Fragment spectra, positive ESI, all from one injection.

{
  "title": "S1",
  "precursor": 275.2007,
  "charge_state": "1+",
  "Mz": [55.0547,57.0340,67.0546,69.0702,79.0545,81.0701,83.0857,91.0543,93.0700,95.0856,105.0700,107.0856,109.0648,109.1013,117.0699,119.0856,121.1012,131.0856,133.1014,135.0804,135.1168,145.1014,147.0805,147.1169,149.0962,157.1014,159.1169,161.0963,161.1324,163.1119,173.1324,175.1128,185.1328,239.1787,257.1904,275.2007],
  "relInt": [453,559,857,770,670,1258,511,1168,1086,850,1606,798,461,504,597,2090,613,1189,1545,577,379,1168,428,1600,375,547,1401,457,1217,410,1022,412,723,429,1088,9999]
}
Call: Composition C18H27O2+; not identified further. Likely class: Fatty Acyls. Retention time: 258 s.

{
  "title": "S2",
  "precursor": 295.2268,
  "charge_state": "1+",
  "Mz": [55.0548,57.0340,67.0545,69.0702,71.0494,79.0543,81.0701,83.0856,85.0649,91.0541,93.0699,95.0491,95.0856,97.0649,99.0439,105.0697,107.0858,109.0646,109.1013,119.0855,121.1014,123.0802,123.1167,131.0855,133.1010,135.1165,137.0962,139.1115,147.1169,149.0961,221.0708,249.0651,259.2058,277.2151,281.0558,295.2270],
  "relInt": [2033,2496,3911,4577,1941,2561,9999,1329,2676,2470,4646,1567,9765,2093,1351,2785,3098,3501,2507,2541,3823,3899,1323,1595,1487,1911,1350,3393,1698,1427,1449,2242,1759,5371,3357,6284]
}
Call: Composition C18H31O3+; not identified further. Retention time: 261 s.

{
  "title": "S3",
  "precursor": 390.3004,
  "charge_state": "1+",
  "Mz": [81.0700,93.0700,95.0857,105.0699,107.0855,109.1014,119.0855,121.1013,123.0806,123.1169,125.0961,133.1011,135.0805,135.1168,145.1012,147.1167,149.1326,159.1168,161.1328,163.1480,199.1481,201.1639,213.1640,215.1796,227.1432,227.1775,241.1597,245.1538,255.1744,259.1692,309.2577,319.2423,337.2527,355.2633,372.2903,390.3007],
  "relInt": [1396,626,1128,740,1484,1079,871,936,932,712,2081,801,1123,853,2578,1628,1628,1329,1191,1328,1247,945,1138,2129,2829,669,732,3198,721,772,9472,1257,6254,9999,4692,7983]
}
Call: Composition C24H40NO3+; not identified further. Retention time: 257 s.

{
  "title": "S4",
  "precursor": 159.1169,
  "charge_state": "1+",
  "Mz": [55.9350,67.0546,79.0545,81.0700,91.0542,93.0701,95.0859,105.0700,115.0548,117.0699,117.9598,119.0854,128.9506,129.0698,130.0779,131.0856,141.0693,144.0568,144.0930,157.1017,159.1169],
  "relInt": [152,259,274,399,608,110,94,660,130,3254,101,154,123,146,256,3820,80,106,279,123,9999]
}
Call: Composition C12H15+; not identified further. Retention time: 255 s.

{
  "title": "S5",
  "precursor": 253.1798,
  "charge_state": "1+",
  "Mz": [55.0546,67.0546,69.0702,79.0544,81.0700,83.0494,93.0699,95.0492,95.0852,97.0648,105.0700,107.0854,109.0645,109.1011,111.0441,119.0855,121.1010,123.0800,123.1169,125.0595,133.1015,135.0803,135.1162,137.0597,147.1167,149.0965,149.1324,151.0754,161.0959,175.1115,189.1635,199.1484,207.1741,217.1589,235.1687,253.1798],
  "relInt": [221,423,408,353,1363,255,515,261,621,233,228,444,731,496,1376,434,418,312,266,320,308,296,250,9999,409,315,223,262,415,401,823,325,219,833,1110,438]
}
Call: Likely formula C15H24O3 ([M+H]+, ion C15H25O3+). Retention time: 266 s.

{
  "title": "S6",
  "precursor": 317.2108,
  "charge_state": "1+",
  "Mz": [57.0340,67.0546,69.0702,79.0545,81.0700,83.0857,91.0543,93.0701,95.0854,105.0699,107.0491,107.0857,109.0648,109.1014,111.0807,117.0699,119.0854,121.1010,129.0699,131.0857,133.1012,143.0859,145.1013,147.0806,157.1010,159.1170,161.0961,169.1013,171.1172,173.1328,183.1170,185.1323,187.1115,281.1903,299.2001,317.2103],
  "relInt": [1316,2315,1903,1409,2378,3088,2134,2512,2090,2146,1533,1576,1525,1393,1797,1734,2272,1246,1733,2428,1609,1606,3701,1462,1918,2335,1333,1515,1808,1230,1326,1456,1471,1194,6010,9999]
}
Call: Composition C20H29O3+; not identified further. Retention time: 266 s.

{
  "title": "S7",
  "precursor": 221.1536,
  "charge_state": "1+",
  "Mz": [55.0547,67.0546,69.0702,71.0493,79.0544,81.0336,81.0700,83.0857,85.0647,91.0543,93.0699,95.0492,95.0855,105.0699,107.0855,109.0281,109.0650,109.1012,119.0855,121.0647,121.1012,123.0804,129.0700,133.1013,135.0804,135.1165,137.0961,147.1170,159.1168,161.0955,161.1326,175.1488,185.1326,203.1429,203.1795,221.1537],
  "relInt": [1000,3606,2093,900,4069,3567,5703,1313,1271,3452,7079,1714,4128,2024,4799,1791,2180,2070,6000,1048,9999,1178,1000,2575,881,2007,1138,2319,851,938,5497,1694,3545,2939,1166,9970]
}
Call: Composition C14H21O2+; not identified further. Retention time: 264 s.

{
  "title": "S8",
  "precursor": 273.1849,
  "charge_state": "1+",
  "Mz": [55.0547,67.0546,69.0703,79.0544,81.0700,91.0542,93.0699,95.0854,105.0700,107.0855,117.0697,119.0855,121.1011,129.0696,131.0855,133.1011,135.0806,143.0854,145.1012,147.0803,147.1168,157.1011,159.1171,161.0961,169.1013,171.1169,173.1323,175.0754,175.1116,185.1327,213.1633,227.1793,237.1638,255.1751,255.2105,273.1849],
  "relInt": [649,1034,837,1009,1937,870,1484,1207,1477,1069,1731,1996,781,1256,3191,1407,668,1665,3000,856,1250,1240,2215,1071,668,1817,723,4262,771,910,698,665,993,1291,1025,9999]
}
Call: Composition C18H25O2+; not identified further. Retention time: 258 s.

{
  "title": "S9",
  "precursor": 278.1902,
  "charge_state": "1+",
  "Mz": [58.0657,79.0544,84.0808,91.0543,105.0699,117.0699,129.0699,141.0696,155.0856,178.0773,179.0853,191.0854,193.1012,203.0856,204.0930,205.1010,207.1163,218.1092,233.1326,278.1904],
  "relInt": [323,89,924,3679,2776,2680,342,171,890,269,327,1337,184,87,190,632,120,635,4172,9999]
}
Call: Putatively Amitriptyline (C20H23N, [M+H]+): CN(C)CCC=C1c2ccccc2CCc2ccccc21 Isomers are not excluded. Retention time: 266 s.

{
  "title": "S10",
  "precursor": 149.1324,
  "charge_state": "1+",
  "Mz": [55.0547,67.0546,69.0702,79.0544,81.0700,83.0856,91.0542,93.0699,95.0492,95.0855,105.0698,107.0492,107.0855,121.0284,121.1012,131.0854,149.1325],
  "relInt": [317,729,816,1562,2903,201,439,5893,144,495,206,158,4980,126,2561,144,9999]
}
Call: Composition C11H17+; not identified further. Retention time: 256 s.

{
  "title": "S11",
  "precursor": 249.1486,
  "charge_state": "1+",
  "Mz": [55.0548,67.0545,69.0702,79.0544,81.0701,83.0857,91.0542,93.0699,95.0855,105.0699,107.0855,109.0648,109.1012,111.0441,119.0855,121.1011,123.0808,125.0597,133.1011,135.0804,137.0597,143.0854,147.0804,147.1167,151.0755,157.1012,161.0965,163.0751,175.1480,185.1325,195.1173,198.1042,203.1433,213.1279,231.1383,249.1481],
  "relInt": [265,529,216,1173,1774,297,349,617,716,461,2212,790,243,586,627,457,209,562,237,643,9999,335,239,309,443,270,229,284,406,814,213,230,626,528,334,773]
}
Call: Likely formula C15H20O3 ([M+H]+, ion C15H21O3+). Retention time: 260 s.

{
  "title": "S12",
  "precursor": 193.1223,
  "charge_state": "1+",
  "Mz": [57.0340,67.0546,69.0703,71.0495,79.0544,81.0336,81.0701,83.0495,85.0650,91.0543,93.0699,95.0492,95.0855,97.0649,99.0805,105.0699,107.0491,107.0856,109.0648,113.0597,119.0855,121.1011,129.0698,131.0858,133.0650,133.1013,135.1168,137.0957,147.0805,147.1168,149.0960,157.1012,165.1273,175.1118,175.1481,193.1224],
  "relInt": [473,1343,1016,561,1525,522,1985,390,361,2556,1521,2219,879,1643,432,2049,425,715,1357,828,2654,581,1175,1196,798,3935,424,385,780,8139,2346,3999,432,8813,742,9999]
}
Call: Composition C12H17O2+; not identified further. Retention time: 259 s.

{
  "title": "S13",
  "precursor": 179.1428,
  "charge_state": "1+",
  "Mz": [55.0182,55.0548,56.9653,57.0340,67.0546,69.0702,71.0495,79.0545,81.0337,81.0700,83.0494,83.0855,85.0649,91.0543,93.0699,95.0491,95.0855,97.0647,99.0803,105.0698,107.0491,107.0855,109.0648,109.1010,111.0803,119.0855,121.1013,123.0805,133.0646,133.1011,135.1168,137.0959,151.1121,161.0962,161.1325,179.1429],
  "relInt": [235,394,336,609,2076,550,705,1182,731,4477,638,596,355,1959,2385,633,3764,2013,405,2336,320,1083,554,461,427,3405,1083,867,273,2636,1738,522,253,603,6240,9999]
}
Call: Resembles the [M+H-2H2O]+ spectrum of 12-Hydroxy lauric acid (O=C(O)CCCCCCCCCCCO, m/z 181.1587); the precursor differs by -H2. Ion formula C12H19O+. The formula is firmer than the structure. Retention time: 264 s.

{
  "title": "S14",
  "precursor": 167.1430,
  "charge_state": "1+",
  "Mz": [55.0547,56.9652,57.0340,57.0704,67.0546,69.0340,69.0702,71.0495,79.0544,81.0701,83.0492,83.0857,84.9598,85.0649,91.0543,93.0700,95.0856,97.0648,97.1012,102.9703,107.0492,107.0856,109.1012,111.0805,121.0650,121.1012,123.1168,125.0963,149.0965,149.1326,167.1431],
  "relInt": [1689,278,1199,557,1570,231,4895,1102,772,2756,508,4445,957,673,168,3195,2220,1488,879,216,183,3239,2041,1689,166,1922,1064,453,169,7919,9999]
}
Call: Composition C11H19O+; not identified further. Retention time: 255 s.

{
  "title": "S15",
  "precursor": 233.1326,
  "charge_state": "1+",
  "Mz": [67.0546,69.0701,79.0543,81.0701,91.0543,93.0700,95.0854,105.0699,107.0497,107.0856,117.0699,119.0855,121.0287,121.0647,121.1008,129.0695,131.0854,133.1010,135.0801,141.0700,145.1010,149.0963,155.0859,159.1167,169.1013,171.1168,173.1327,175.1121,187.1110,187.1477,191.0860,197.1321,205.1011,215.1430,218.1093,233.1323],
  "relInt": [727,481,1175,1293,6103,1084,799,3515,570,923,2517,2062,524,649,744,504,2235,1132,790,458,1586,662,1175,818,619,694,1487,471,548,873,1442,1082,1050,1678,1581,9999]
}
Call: Composition C18H17+; not identified further. Retention time: 266 s.

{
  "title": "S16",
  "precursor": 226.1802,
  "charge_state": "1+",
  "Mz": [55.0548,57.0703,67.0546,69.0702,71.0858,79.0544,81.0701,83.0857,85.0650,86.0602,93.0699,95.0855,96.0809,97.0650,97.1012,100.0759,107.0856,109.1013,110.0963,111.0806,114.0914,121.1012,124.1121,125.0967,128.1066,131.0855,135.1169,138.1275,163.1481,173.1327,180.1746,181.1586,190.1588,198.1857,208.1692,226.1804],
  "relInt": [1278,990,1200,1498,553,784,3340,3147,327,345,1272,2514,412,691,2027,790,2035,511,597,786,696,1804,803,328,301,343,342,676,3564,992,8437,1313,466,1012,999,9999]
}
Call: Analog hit: FA 13:1;O2 | [M+H-H2O]+ | delta -0.9840 | +HN -O. Ion formula C13H24NO2+. Most simply O replaced by NH (such as acid to amide), position undetermined. The formula is firmer than the structure. Retention time: 262 s.

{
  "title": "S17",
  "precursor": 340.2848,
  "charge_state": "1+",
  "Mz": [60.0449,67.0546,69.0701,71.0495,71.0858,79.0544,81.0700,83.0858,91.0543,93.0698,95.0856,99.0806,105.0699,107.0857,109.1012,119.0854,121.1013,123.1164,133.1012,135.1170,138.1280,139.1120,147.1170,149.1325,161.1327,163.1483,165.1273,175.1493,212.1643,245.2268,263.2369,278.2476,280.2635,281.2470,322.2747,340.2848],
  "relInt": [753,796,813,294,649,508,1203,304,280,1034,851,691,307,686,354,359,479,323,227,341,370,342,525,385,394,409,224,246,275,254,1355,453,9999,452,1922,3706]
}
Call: Composition C20H38NO3+; not identified further. Retention time: 256 s.

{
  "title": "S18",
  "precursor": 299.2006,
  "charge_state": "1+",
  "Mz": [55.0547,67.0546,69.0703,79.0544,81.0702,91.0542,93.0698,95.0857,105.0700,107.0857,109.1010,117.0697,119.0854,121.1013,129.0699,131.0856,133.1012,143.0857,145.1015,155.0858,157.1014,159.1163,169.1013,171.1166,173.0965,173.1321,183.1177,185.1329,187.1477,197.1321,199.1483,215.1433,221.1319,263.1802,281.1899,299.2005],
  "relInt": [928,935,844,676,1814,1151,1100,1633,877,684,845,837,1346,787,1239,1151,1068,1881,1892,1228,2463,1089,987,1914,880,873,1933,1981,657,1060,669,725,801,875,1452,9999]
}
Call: Composition C20H27O2+; not identified further. Retention time: 267 s.

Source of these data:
Source given for the study: environmental samples
MS platform: Q Exactive
Run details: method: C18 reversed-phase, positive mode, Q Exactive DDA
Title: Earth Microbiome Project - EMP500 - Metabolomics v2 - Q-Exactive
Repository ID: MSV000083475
